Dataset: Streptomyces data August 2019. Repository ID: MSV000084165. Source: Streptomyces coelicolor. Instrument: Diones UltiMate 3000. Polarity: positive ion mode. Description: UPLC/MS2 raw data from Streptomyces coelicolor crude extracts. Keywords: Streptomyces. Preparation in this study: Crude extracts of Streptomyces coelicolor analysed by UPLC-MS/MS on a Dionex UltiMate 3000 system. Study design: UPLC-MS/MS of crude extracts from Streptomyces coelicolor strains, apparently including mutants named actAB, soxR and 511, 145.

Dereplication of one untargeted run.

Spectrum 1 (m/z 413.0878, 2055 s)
moz=257.0809 | i=9 | assignment=C15H13O4+; moz=283.0596 | i=24 | assignment=C16H11O5+; moz=297.0766 | i=10 | assignment=C17H13O5+; moz=301.0693 | i=33 | assignment=C16H13O6+; moz=311.0541 | i=16 | assignment=C17H11O6+; moz=325.0697 | i=16 | assignment=C18H13O6+; moz=327.0891 | i=6; moz=329.0644 | i=100 | assignment=C17H13O7+; moz=339.0850 | i=20 | assignment=C19H15O6+; moz=353.0642 | i=16 | assignment=C19H13O7+; moz=367.0795 | i=90 | assignment=C20H15O7+; moz=385.0916 | i=21 | assignment=C20H17O8+; moz=395.0748 | i=60 | assignment=C21H15O8+; moz=413.0834 | i=45 | assignment=C21H17O9+ (precursor)
Interpretation: Likely formula C21H16O9 ([M+H]+, ion C21H17O9+).

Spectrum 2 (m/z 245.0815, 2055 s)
moz=70.0657 | i=17; moz=120.0804 | i=18; moz=160.0521 | i=14 | assignment=C10H8O2+•; moz=181.0639 | i=18 | assignment=C13H9O+; moz=185.0591 | i=20 | assignment=C12H9O2+; moz=199.0748 | i=100 | assignment=C13H11O2+; moz=209.0592 | i=9 | assignment=C14H9O2+; moz=227.0695 | i=98 | assignment=C14H11O3+; moz=245.0799 | i=16 | assignment=C14H13O4+ (precursor)
Interpretation: Best formula C14H12O4 as [M+H]+; not identified further.

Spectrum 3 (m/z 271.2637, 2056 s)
moz=55.0550 | i=13 | assignment=C4H7+; moz=57.0708 | i=55 | assignment=C4H9+; moz=69.0706 | i=23 | assignment=C5H9+; moz=71.0862 | i=32 | assignment=C5H11+; moz=81.0703 | i=10 | assignment=C6H9+; moz=83.0860 | i=22 | assignment=C6H11+; moz=85.1017 | i=16 | assignment=C6H13+; moz=95.0858 | i=10 | assignment=C7H11+; moz=97.1016 | i=18 | assignment=C7H13+; moz=103.0756 | i=39 | assignment=C5H11O2+; moz=109.1013 | i=15 | assignment=C8H13+; moz=117.0910 | i=24 | assignment=C6H13O2+; moz=135.1163 | i=8 | assignment=C10H15+; moz=271.2622 | i=100 | assignment=C17H35O2+ (precursor)
Interpretation: Likely formula C17H34O2 ([M+H]+, ion C17H35O2+). Class: Fatty Acyls.
Structure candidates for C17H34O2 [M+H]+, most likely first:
  Methyl hexadecanoate, CCCCCCCCCCCCCCCC(=O)OC: 0.38
  something else: 0.62

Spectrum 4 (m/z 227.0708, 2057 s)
moz=102.0391 | i=3; moz=117.0173 | i=2; moz=131.9741 | i=6; moz=181.0635 | i=3 | assignment=C13H9O+; moz=185.0589 | i=11 | assignment=C12H9O2+; moz=199.0753 | i=16 | assignment=C13H11O2+; moz=209.0594 | i=29 | assignment=C14H9O2+; moz=227.0696 | i=100 | assignment=C14H11O3+ (precursor)
Interpretation: Ion formula C14H11O3+; adduct and structure open.

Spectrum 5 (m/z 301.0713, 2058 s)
moz=113.0700 | i=6; moz=184.9415 | i=6; moz=217.0490 | i=100 | assignment=C12H9O4+; moz=241.0496 | i=32 | assignment=C14H9O4+; moz=255.0643 | i=41 | assignment=C15H11O4+; moz=259.0594 | i=31 | assignment=C14H11O5+; moz=268.7383 | i=7; moz=283.0590 | i=25 | assignment=C16H11O5+; moz=301.0687 | i=26 | assignment=C16H13O6+ (precursor)
Interpretation: Ion formula C16H13O6+; adduct and structure open.

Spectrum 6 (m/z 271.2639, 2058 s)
moz=55.0550 | i=11 | assignment=C4H7+; moz=57.0707 | i=58 | assignment=C4H9+; moz=69.0706 | i=23 | assignment=C5H9+; moz=71.0862 | i=30 | assignment=C5H11+; moz=81.0703 | i=12 | assignment=C6H9+; moz=83.0860 | i=17 | assignment=C6H11+; moz=85.1018 | i=19 | assignment=C6H13+; moz=95.0858 | i=12 | assignment=C7H11+; moz=97.1013 | i=14 | assignment=C7H13+; moz=103.0757 | i=42 | assignment=C5H11O2+; moz=109.1013 | i=18 | assignment=C8H13+; moz=117.0912 | i=25 | assignment=C6H13O2+; moz=121.1012 | i=9 | assignment=C9H13+; moz=271.2622 | i=100 | assignment=C17H35O2+ (precursor)
Interpretation: Likely formula C17H34O2 ([M+H]+, ion C17H35O2+). Class: Fatty Acyls.
Structure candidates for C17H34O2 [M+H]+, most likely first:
  Methyl hexadecanoate, CCCCCCCCCCCCCCCC(=O)OC: 0.38
  something else: 0.62

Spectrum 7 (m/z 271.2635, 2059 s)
moz=55.0550 | i=12 | assignment=C4H7+; moz=57.0707 | i=56 | assignment=C4H9+; moz=69.0706 | i=22 | assignment=C5H9+; moz=71.0862 | i=39 | assignment=C5H11+; moz=81.0706 | i=9 | assignment=C6H9+; moz=83.0859 | i=20 | assignment=C6H11+; moz=85.1016 | i=16 | assignment=C6H13+; moz=95.0860 | i=9 | assignment=C7H11+; moz=97.1015 | i=14 | assignment=C7H13+; moz=103.0755 | i=48 | assignment=C5H11O2+; moz=109.1010 | i=19 | assignment=C8H13+; moz=117.0909 | i=21 | assignment=C6H13O2+; moz=121.1011 | i=11 | assignment=C9H13+; moz=271.2621 | i=100 | assignment=C17H35O2+ (precursor)
Interpretation: Likely formula C17H34O2 ([M+H]+, ion C17H35O2+). Class: Fatty Acyls.
Structure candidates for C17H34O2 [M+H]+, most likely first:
  Methyl hexadecanoate, CCCCCCCCCCCCCCCC(=O)OC: 0.38
  something else: 0.62

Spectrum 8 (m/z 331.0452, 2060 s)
moz=247.0228 | i=50 | assignment=C12H7O6+; moz=265.0333 | i=100 | assignment=C12H9O7+; moz=289.0333 | i=19 | assignment=C14H9O7+; moz=331.0428 | i=5 | assignment=C16H11O8+ (precursor)
Interpretation: Formula only (level 4): ion C16H11O8+; adduct uncertain.

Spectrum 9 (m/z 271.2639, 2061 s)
moz=55.0550 | i=13 | assignment=C4H7+; moz=57.0707 | i=57 | assignment=C4H9+; moz=69.0706 | i=30 | assignment=C5H9+; moz=71.0863 | i=28 | assignment=C5H11+; moz=81.0704 | i=5 | assignment=C6H9+; moz=83.0859 | i=17 | assignment=C6H11+; moz=85.1015 | i=18 | assignment=C6H13+; moz=95.0859 | i=5 | assignment=C7H11+; moz=97.1014 | i=19 | assignment=C7H13+; moz=103.0755 | i=39 | assignment=C5H11O2+; moz=109.1012 | i=19 | assignment=C8H13+; moz=117.0912 | i=20 | assignment=C6H13O2+; moz=135.1163 | i=5 | assignment=C10H15+; moz=271.2621 | i=100 | assignment=C17H35O2+ (precursor)
Interpretation: Likely formula C17H34O2 ([M+H]+, ion C17H35O2+). Class: Fatty Acyls.
Structure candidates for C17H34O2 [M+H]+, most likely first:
  Methyl hexadecanoate, CCCCCCCCCCCCCCCC(=O)OC: 0.38
  something else: 0.62

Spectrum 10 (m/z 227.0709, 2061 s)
moz=59.9351 | i=1; moz=111.1326 | i=1; moz=121.0050 | i=1; moz=131.9741 | i=2; moz=153.0543 | i=3; moz=181.0638 | i=3 | assignment=C13H9O+; moz=184.0509 | i=3 | assignment=C12H8O2+•; moz=185.0589 | i=14 | assignment=C12H9O2+; moz=199.0747 | i=10 | assignment=C13H11O2+; moz=209.0591 | i=27 | assignment=C14H9O2+; moz=227.0693 | i=100 | assignment=C14H11O3+ (precursor)
Interpretation: Ion formula C14H11O3+; adduct and structure open.

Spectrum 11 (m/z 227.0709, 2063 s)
moz=75.8741 | i=1; moz=81.0706 | i=2; moz=113.9640 | i=3; moz=181.0639 | i=6 | assignment=C13H9O+; moz=185.0584 | i=15 | assignment=C12H9O2+; moz=199.0752 | i=13 | assignment=C13H11O2+; moz=209.0594 | i=28 | assignment=C14H9O2+; moz=227.0694 | i=100 | assignment=C14H11O3+ (precursor)
Interpretation: Ion formula C14H11O3+; adduct and structure open.

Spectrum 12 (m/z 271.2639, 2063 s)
moz=55.0551 | i=13 | assignment=C4H7+; moz=57.0708 | i=55 | assignment=C4H9+; moz=69.0706 | i=29 | assignment=C5H9+; moz=71.0862 | i=29 | assignment=C5H11+; moz=81.0704 | i=10 | assignment=C6H9+; moz=83.0861 | i=19 | assignment=C6H11+; moz=85.1017 | i=19 | assignment=C6H13+; moz=89.0602 | i=9; moz=97.0653 | i=10 | assignment=C6H9O+; moz=97.1017 | i=12 | assignment=C7H13+; moz=103.0756 | i=42 | assignment=C5H11O2+; moz=109.1015 | i=13 | assignment=C8H13+; moz=117.0910 | i=20 | assignment=C6H13O2+; moz=271.2622 | i=100 | assignment=C17H35O2+ (precursor)
Interpretation: Likely formula C17H34O2 ([M+H]+, ion C17H35O2+).
Structure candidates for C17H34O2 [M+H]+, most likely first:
  Methyl hexadecanoate, CCCCCCCCCCCCCCCC(=O)OC: 0.38
  something else: 0.62

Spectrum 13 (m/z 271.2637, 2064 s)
moz=55.0550 | i=11 | assignment=C4H7+; moz=57.0707 | i=53 | assignment=C4H9+; moz=69.0705 | i=21 | assignment=C5H9+; moz=71.0862 | i=28 | assignment=C5H11+; moz=81.0702 | i=10 | assignment=C6H9+; moz=83.0860 | i=20 | assignment=C6H11+; moz=85.1014 | i=15 | assignment=C6H13+; moz=95.0858 | i=9 | assignment=C7H11+; moz=97.1014 | i=15 | assignment=C7H13+; moz=103.0756 | i=34 | assignment=C5H11O2+; moz=109.1012 | i=16 | assignment=C8H13+; moz=117.0911 | i=20 | assignment=C6H13O2+; moz=135.1160 | i=7 | assignment=C10H15+; moz=271.2620 | i=100 | assignment=C17H35O2+ (precursor)
Interpretation: Likely formula C17H34O2 ([M+H]+, ion C17H35O2+). Class: Fatty Acyls.
Structure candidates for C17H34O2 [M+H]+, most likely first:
  Methyl hexadecanoate, CCCCCCCCCCCCCCCC(=O)OC: 0.38
  something else: 0.62

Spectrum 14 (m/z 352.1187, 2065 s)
moz=226.0853 | i=19 | assignment=C14H12NO2+; moz=268.0959 | i=100 | assignment=C16H14NO3+; moz=292.0956 | i=19 | assignment=C18H14NO3+; moz=310.1061 | i=74 | assignment=C18H16NO4+; moz=334.1061 | i=44 | assignment=C20H16NO4+; moz=352.1165 | i=21 | assignment=C20H18NO5+ (precursor)
Interpretation: Likely formula C20H17NO5 ([M+H]+, ion C20H18NO5+).

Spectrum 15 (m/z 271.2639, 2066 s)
moz=55.0550 | i=13 | assignment=C4H7+; moz=57.0707 | i=51 | assignment=C4H9+; moz=69.0707 | i=18 | assignment=C5H9+; moz=71.0862 | i=26 | assignment=C5H11+; moz=81.0702 | i=9 | assignment=C6H9+; moz=83.0862 | i=19 | assignment=C6H11+; moz=85.1015 | i=16 | assignment=C6H13+; moz=89.0600 | i=8; moz=95.0857 | i=10 | assignment=C7H11+; moz=97.1015 | i=13 | assignment=C7H13+; moz=103.0755 | i=38 | assignment=C5H11O2+; moz=109.1013 | i=22 | assignment=C8H13+; moz=117.0911 | i=25 | assignment=C6H13O2+; moz=271.2622 | i=100 | assignment=C17H35O2+ (precursor)
Interpretation: Likely formula C17H34O2 ([M+H]+, ion C17H35O2+). Class: Fatty Acyls.
Structure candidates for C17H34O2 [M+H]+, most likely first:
  Methyl hexadecanoate, CCCCCCCCCCCCCCCC(=O)OC: 0.38
  something else: 0.62

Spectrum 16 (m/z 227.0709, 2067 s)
moz=81.9079 | i=1; moz=86.0970 | i=3; moz=113.9637 | i=7; moz=131.9737 | i=5; moz=149.0345 | i=1; moz=153.0541 | i=2; moz=169.0655 | i=1 | assignment=C12H9O+; moz=181.0637 | i=2 | assignment=C13H9O+; moz=184.0516 | i=2; moz=185.0591 | i=16 | assignment=C12H9O2+; moz=199.0746 | i=8 | assignment=C13H11O2+; moz=209.0591 | i=29 | assignment=C14H9O2+; moz=209.1147 | i=2; moz=227.0695 | i=100 | assignment=C14H11O3+ (precursor)
Interpretation: Ion formula C14H11O3+; adduct and structure open.

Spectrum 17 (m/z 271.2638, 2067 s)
moz=55.0551 | i=15 | assignment=C4H7+; moz=57.0708 | i=53 | assignment=C4H9+; moz=69.0706 | i=18 | assignment=C5H9+; moz=71.0862 | i=31 | assignment=C5H11+; moz=81.0703 | i=8 | assignment=C6H9+; moz=83.0864 | i=18 | assignment=C6H11+; moz=85.1017 | i=15 | assignment=C6H13+; moz=95.0858 | i=9 | assignment=C7H11+; moz=97.1014 | i=11 | assignment=C7H13+; moz=103.0755 | i=39 | assignment=C5H11O2+; moz=109.1013 | i=18 | assignment=C8H13+; moz=117.0909 | i=24 | assignment=C6H13O2+; moz=135.1163 | i=8 | assignment=C10H15+; moz=271.2622 | i=100 | assignment=C17H35O2+ (precursor)
Interpretation: Likely formula C17H34O2 ([M+H]+, ion C17H35O2+). Class: Fatty Acyls.
Structure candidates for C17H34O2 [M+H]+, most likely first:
  Methyl hexadecanoate, CCCCCCCCCCCCCCCC(=O)OC: 0.38
  something else: 0.62

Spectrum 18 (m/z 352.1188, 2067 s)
moz=226.0862 | i=18 | assignment=C14H12NO2+; moz=268.0958 | i=100 | assignment=C16H14NO3+; moz=275.0545 | i=8; moz=292.0951 | i=23 | assignment=C18H14NO3+; moz=310.1059 | i=81 | assignment=C18H16NO4+; moz=334.1060 | i=44 | assignment=C20H16NO4+; moz=352.1174 | i=27 | assignment=C20H18NO5+ (precursor)
Interpretation: Likely formula C20H17NO5 ([M+H]+, ion C20H18NO5+).

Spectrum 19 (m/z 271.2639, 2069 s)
moz=55.0550 | i=11 | assignment=C4H7+; moz=57.0707 | i=48 | assignment=C4H9+; moz=69.0705 | i=18 | assignment=C5H9+; moz=71.0862 | i=26 | assignment=C5H11+; moz=81.0704 | i=4 | assignment=C6H9+; moz=83.0860 | i=18 | assignment=C6H11+; moz=85.1017 | i=14 | assignment=C6H13+; moz=95.0857 | i=12 | assignment=C7H11+; moz=97.1013 | i=11 | assignment=C7H13+; moz=103.0755 | i=32 | assignment=C5H11O2+; moz=109.1013 | i=22 | assignment=C8H13+; moz=117.0909 | i=18 | assignment=C6H13O2+; moz=121.1012 | i=4 | assignment=C9H13+; moz=271.2620 | i=100 | assignment=C17H35O2+ (precursor)
Interpretation: Likely formula C17H34O2 ([M+H]+, ion C17H35O2+). Class: Fatty Acyls.
Structure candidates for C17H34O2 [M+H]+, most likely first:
  Methyl hexadecanoate, CCCCCCCCCCCCCCCC(=O)OC: 0.38
  something else: 0.62

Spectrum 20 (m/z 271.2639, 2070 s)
moz=55.0551 | i=12 | assignment=C4H7+; moz=57.0707 | i=53 | assignment=C4H9+; moz=69.0706 | i=23 | assignment=C5H9+; moz=71.0862 | i=32 | assignment=C5H11+; moz=81.0702 | i=7 | assignment=C6H9+; moz=83.0861 | i=16 | assignment=C6H11+; moz=85.1015 | i=14 | assignment=C6H13+; moz=95.0859 | i=10 | assignment=C7H11+; moz=97.0652 | i=10 | assignment=C6H9O+; moz=97.1015 | i=15 | assignment=C7H13+; moz=103.0755 | i=36 | assignment=C5H11O2+; moz=109.1011 | i=17 | assignment=C8H13+; moz=117.0909 | i=19 | assignment=C6H13O2+; moz=271.2622 | i=100 | assignment=C17H35O2+ (precursor)
Interpretation: Likely formula C17H34O2 ([M+H]+, ion C17H35O2+). Class: Fatty Acyls.
Structure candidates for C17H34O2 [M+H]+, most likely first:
  Methyl hexadecanoate, CCCCCCCCCCCCCCCC(=O)OC: 0.38
  something else: 0.62

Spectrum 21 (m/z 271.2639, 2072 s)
moz=55.0551 | i=10 | assignment=C4H7+; moz=57.0707 | i=48 | assignment=C4H9+; moz=69.0705 | i=18 | assignment=C5H9+; moz=71.0863 | i=31 | assignment=C5H11+; moz=81.0703 | i=10 | assignment=C6H9+; moz=83.0861 | i=21 | assignment=C6H11+; moz=85.1016 | i=12 | assignment=C6H13+; moz=95.0860 | i=11 | assignment=C7H11+; moz=97.1017 | i=12 | assignment=C7H13+; moz=103.0755 | i=34 | assignment=C5H11O2+; moz=109.1015 | i=32 | assignment=C8H13+; moz=117.0913 | i=16 | assignment=C6H13O2+; moz=121.1013 | i=10 | assignment=C9H13+; moz=271.2623 | i=100 | assignment=C17H35O2+ (precursor)
Interpretation: Likely formula C17H34O2 ([M+H]+, ion C17H35O2+). Class: Fatty Acyls.
Structure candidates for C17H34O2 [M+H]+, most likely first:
  Methyl hexadecanoate, CCCCCCCCCCCCCCCC(=O)OC: 0.38
  something else: 0.62

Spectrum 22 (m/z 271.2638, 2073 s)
moz=55.0551 | i=9; moz=57.0707 | i=54 | assignment=C4H9+; moz=69.0705 | i=25 | assignment=C5H9+; moz=71.0862 | i=34 | assignment=C5H11+; moz=81.0705 | i=9 | assignment=C6H9+; moz=83.0861 | i=23 | assignment=C6H11+; moz=85.1017 | i=16 | assignment=C6H13+; moz=97.0651 | i=10 | assignment=C6H9O+; moz=97.1015 | i=13 | assignment=C7H13+; moz=103.0754 | i=41 | assignment=C5H11O2+; moz=109.1014 | i=23 | assignment=C8H13+; moz=117.0911 | i=19 | assignment=C6H13O2+; moz=121.1011 | i=9 | assignment=C9H13+; moz=271.2623 | i=100 | assignment=C17H35O2+ (precursor)
Interpretation: Likely formula C17H34O2 ([M+H]+, ion C17H35O2+). Class: Fatty Acyls.
Structure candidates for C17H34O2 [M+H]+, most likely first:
  Methyl hexadecanoate, CCCCCCCCCCCCCCCC(=O)OC: 0.38
  something else: 0.62

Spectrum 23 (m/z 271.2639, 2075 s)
moz=55.0551 | i=10 | assignment=C4H7+; moz=57.0707 | i=49 | assignment=C4H9+; moz=67.0547 | i=7 | assignment=C5H7+; moz=69.0706 | i=21 | assignment=C5H9+; moz=71.0862 | i=28 | assignment=C5H11+; moz=83.0860 | i=17 | assignment=C6H11+; moz=85.1018 | i=14 | assignment=C6H13+; moz=95.0857 | i=8 | assignment=C7H11+; moz=97.0650 | i=4 | assignment=C6H9O+; moz=97.1013 | i=15 | assignment=C7H13+; moz=103.0756 | i=33 | assignment=C5H11O2+; moz=109.1012 | i=34 | assignment=C8H13+; moz=117.0909 | i=19 | assignment=C6H13O2+; moz=271.2621 | i=100 | assignment=C17H35O2+ (precursor)
Interpretation: Likely formula C17H34O2 ([M+H]+, ion C17H35O2+). Class: Fatty Acyls.
Structure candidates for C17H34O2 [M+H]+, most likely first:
  Methyl hexadecanoate, CCCCCCCCCCCCCCCC(=O)OC: 0.38
  something else: 0.62

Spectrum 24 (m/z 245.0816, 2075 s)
moz=70.0658 | i=10; moz=120.0807 | i=22; moz=160.0518 | i=7; moz=171.0801 | i=10 | assignment=C12H11O+; moz=181.0335 | i=8; moz=181.0642 | i=17 | assignment=C13H9O+; moz=185.0593 | i=16 | assignment=C12H9O2+; moz=190.0381 | i=8; moz=199.0747 | i=100 | assignment=C13H11O2+; moz=209.0594 | i=9 | assignment=C14H9O2+; moz=227.0695 | i=81 | assignment=C14H11O3+; moz=245.0802 | i=18 | assignment=C14H13O4+ (precursor)
Interpretation: C14H13O4+ fits the precursor and fragments; [M+H]+ of C14H12O4. Structure not assigned.

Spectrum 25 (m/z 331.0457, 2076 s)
moz=247.0228 | i=51 | assignment=C12H7O6+; moz=265.0334 | i=100 | assignment=C12H9O7+; moz=289.0331 | i=19 | assignment=C14H9O7+; moz=331.0454 | i=5 | assignment=C16H11O8+ (precursor)
Interpretation: The ion is best explained as C16H11O8+.

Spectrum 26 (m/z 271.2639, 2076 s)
moz=55.0550 | i=11 | assignment=C4H7+; moz=57.0707 | i=56 | assignment=C4H9+; moz=69.0705 | i=24 | assignment=C5H9+; moz=71.0861 | i=29 | assignment=C5H11+; moz=81.0704 | i=5 | assignment=C6H9+; moz=83.0861 | i=21 | assignment=C6H11+; moz=85.1015 | i=14 | assignment=C6H13+; moz=95.0859 | i=9 | assignment=C7H11+; moz=97.1015 | i=11 | assignment=C7H13+; moz=103.0756 | i=38 | assignment=C5H11O2+; moz=109.1013 | i=32 | assignment=C8H13+; moz=117.0913 | i=21 | assignment=C6H13O2+; moz=121.1010 | i=8 | assignment=C9H13+; moz=271.2621 | i=100 | assignment=C17H35O2+ (precursor)
Interpretation: Likely formula C17H34O2 ([M+H]+, ion C17H35O2+). Class: Fatty Acyls.
Structure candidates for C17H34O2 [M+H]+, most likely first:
  Methyl hexadecanoate, CCCCCCCCCCCCCCCC(=O)OC: 0.38
  something else: 0.62

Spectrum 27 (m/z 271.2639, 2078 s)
moz=55.0552 | i=5; moz=57.0708 | i=52 | assignment=C4H9+; moz=69.0706 | i=23 | assignment=C5H9+; moz=71.0862 | i=27 | assignment=C5H11+; moz=83.0860 | i=15 | assignment=C6H11+; moz=85.1017 | i=14 | assignment=C6H13+; moz=95.0858 | i=10 | assignment=C7H11+; moz=97.0653 | i=5 | assignment=C6H9O+; moz=97.1015 | i=13 | assignment=C7H13+; moz=103.0755 | i=37 | assignment=C5H11O2+; moz=109.1013 | i=50 | assignment=C8H13+; moz=117.0909 | i=23 | assignment=C6H13O2+; moz=135.1165 | i=5 | assignment=C10H15+; moz=271.2620 | i=100 | assignment=C17H35O2+ (precursor)
Interpretation: Likely formula C17H34O2 ([M+H]+, ion C17H35O2+). Class: Fatty Acyls.
Structure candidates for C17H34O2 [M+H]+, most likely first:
  Methyl hexadecanoate, CCCCCCCCCCCCCCCC(=O)OC: 0.38
  something else: 0.62

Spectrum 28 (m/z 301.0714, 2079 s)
moz=59.0024 | i=5; moz=197.1774 | i=8; moz=217.0488 | i=100 | assignment=C12H9O4+; moz=241.0493 | i=33 | assignment=C14H9O4+; moz=255.0654 | i=11 | assignment=C15H11O4+; moz=259.0596 | i=15 | assignment=C14H11O5+; moz=283.0585 | i=71 | assignment=C16H11O5+; moz=301.0708 | i=29 | assignment=C16H13O6+ (precursor)
Interpretation: Ion formula C16H13O6+; adduct and structure open.

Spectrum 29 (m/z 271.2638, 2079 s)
moz=55.0551 | i=11 | assignment=C4H7+; moz=57.0707 | i=54 | assignment=C4H9+; moz=69.0705 | i=25 | assignment=C5H9+; moz=71.0862 | i=43 | assignment=C5H11+; moz=81.0705 | i=10 | assignment=C6H9+; moz=83.0860 | i=19 | assignment=C6H11+; moz=85.1016 | i=25 | assignment=C6H13+; moz=89.0603 | i=9; moz=95.0859 | i=11 | assignment=C7H11+; moz=97.1013 | i=18 | assignment=C7H13+; moz=103.0757 | i=42 | assignment=C5H11O2+; moz=109.1014 | i=70 | assignment=C8H13+; moz=117.0910 | i=21 | assignment=C6H13O2+; moz=271.2621 | i=100 | assignment=C17H35O2+ (precursor)
Interpretation: Likely formula C17H34O2 ([M+H]+, ion C17H35O2+). Class: Fatty Acyls.
Structure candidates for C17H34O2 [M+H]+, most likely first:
  Methyl hexadecanoate, CCCCCCCCCCCCCCCC(=O)OC: 0.38
  something else: 0.62

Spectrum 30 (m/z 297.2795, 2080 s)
moz=57.0707 | i=73 | assignment=C4H9+; moz=69.0705 | i=74 | assignment=C5H9+; moz=71.0861 | i=49 | assignment=C5H11+; moz=81.0705 | i=51 | assignment=C6H9+; moz=83.0860 | i=97 | assignment=C6H11+; moz=95.0859 | i=85 | assignment=C7H11+; moz=97.1014 | i=100 | assignment=C7H13+; moz=107.0858 | i=48 | assignment=C8H11+; moz=109.1014 | i=63 | assignment=C8H13+; moz=111.1170 | i=59 | assignment=C8H15+; moz=121.1011 | i=81 | assignment=C9H13+; moz=135.1167 | i=74 | assignment=C10H15+; moz=149.1322 | i=64 | assignment=C11H17+; moz=247.2411 | i=97 | assignment=C18H31+
Interpretation: Ion formula C19H37O2+; adduct and structure open. Class: Fatty Acyls.

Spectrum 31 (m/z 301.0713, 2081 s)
moz=217.0483 | i=90 | assignment=C12H9O4+; moz=241.0498 | i=11 | assignment=C14H9O4+; moz=255.0647 | i=11 | assignment=C15H11O4+; moz=259.0588 | i=14 | assignment=C14H11O5+; moz=283.0591 | i=100 | assignment=C16H11O5+; moz=301.0688 | i=13 | assignment=C16H13O6+ (precursor)
Interpretation: Ion formula C16H13O6+; adduct and structure open.

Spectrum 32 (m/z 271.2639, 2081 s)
moz=55.0551 | i=13 | assignment=C4H7+; moz=57.0707 | i=50 | assignment=C4H9+; moz=69.0706 | i=25 | assignment=C5H9+; moz=71.0861 | i=30 | assignment=C5H11+; moz=83.0860 | i=23 | assignment=C6H11+; moz=85.1018 | i=13 | assignment=C6H13+; moz=95.0858 | i=12 | assignment=C7H11+; moz=97.0651 | i=5 | assignment=C6H9O+; moz=97.1013 | i=16 | assignment=C7H13+; moz=103.0756 | i=42 | assignment=C5H11O2+; moz=109.1012 | i=50 | assignment=C8H13+; moz=117.0909 | i=24 | assignment=C6H13O2+; moz=131.1067 | i=8 | assignment=C7H15O2+; moz=271.2620 | i=100 | assignment=C17H35O2+ (precursor)
Interpretation: Likely formula C17H34O2 ([M+H]+, ion C17H35O2+). Class: Fatty Acyls.
Structure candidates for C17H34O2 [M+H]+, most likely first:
  Methyl hexadecanoate, CCCCCCCCCCCCCCCC(=O)OC: 0.38
  something else: 0.62

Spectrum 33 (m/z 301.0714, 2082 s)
moz=217.0488 | i=73 | assignment=C12H9O4+; moz=255.0654 | i=26 | assignment=C15H11O4+; moz=259.0590 | i=12 | assignment=C14H11O5+; moz=268.2623 | i=6; moz=283.0591 | i=100 | assignment=C16H11O5+; moz=301.0689 | i=15 | assignment=C16H13O6+ (precursor)
Interpretation: Ion formula C16H13O6+; adduct and structure open.
